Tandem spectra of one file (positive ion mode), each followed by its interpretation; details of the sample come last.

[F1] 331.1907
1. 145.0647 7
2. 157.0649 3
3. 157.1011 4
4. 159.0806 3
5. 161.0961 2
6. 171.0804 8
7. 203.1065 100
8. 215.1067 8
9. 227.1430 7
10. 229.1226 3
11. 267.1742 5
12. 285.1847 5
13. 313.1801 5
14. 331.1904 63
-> Composition C20H27O4+; not identified further. Eluted at 260 s.
Peak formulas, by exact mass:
  331.1904 = precursor
  313.1801 = C20H25O3+ loss of H2O
  285.1847 = C19H25O2+ loss of CH2O2
  267.1742 = C19H23O+ loss of CH2O2 + H2O
  227.1430 = C16H19O+
  215.1067 = C14H15O2+
  203.1065 = C13H15O2+
  171.0804 = C12H11O+
  145.0647 = C10H9O+

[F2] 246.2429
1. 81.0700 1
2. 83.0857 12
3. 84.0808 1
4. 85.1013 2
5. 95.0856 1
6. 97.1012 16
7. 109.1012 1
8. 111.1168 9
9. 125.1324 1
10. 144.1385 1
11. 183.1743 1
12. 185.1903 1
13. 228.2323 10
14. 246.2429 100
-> Likely formula C14H31NO2 ([M+H]+, ion C14H32NO2+). Eluted at 237 s.
Peak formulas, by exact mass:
  246.2429 = precursor
  228.2323 = C14H30NO+ loss of H2O
  185.1903 = C12H25O+ loss of C2H7NO
  183.1743 = C12H23O+ loss of C2H9NO
  144.1385 = C8H18NO+
  125.1324 = C9H17+
  111.1168 = C8H15+
  109.1012 = C8H13+
  97.1012 = C7H13+
  95.0856 = C7H11+
  85.1013 = C6H13+
  84.0808 = C5H10N+
  83.0857 = C6H11+
  81.0700 = C6H9+

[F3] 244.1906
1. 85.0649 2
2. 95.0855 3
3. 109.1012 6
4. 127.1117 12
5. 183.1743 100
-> Composition C13H26NO3+; not identified further. Likely class: Fatty Acyls. Eluted at 245 s.
Peak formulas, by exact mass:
  183.1743 = C12H23O+ loss of CH3NO2
  127.1117 = C8H15O+
  109.1012 = C8H13+

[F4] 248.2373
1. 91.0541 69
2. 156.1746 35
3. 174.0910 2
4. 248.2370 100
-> Composition C17H30N+; not identified further. Likely class: Benzene and substituted derivatives. Eluted at 269 s.
Peak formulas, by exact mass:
  248.2370 = precursor
  156.1746 = C10H22N+ loss of C7H8
  91.0541 = C7H7+

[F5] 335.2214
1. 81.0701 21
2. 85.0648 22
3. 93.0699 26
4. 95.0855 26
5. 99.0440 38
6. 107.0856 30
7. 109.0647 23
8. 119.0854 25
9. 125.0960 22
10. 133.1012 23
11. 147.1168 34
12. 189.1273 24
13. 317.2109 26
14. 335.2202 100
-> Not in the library, but it fragments like Corticosterone (CC12CCC(=O)C=C1CCC1C2C(O)CC2(C)C(C(=O)CO)CCC12) offset by -12.0000 = -C. That gives C20H30O4 ([M+H]+). The scaffold is a hypothesis. Eluted at 255 s.
Peak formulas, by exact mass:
  335.2202 = precursor
  189.1273 = C13H17O+
  147.1168 = C11H15+
  133.1012 = C10H13+
  119.0854 = C9H11+
  109.0647 = C7H9O+
  107.0856 = C8H11+
  95.0855 = C7H11+
  93.0699 = C7H9+
  85.0648 = C5H9O+
  81.0701 = C6H9+

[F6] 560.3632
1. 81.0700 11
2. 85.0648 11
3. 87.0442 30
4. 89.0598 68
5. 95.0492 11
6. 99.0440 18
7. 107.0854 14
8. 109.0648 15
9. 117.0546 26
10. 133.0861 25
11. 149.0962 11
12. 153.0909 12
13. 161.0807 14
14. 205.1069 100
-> Likely formula C25H50O12 ([M+NH4]+, ion C25H54NO12+). Eluted at 231 s.
Peak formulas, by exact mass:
  205.1069 = C9H17O5+
  161.0807 = C7H13O4+
  153.0909 = C9H13O2+
  149.0962 = C10H13O+
  133.0861 = C6H13O3+
  117.0546 = C5H9O3+
  109.0648 = C7H9O+
  107.0854 = C8H11+
  99.0440 = C5H7O2+
  95.0492 = C6H7O+
  89.0598 = C4H9O2+
  87.0442 = C4H7O2+
  85.0648 = C5H9O+
  81.0700 = C6H9+
Possible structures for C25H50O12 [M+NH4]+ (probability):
  8% CC(C)(C)OC(=O)CCOCCOCCOCCOCCOCCOCCOCCOCCOCCO
  5% COC(=O)CCOCCOCCOCCOCCOCCOCCOCCOCCOCCOC(C)C
  4% CCCCOCCOCCOCCOCCOCCOCCOCCOCCOCCOCC(=O)OC
  3% C=CCOCCOCCOCCOCCOCCOCCOCCOCCOCCOCCOCCO
  80% none of these

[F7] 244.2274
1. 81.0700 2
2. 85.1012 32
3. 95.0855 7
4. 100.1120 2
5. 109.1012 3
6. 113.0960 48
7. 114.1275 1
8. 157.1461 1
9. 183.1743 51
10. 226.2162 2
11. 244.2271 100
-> Composition C14H30NO2+; not identified further. Eluted at 235 s.
Peak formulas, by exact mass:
  244.2271 = precursor
  183.1743 = C12H23O+ loss of C2H7NO
  113.0960 = C7H13O+
  109.1012 = C8H13+
  100.1120 = C6H14N+
  95.0855 = C7H11+
  85.1012 = C6H13+

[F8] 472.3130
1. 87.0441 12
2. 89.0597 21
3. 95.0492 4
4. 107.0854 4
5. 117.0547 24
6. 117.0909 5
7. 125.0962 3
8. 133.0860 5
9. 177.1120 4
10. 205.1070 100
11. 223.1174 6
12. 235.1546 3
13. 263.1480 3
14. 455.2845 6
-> Likely formula C21H42O10 ([M+NH4]+, ion C21H46NO10+). Eluted at 224 s.
Peak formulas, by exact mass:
  455.2845 = C21H43O10+ loss of NH3
  223.1174 = C9H19O6+
  205.1070 = C9H17O5+
  133.0860 = C6H13O3+
  117.0909 = C6H13O2+
  117.0547 = C5H9O3+
  107.0854 = C8H11+
  89.0597 = C4H9O2+
  87.0441 = C4H7O2+

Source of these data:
Source given for the study: Homo sapiens
Mass spectrometer: Q Exactive
Setting: house
Extract: ethanol
Material: surface swab
Study: Homechem LCMS data
Repository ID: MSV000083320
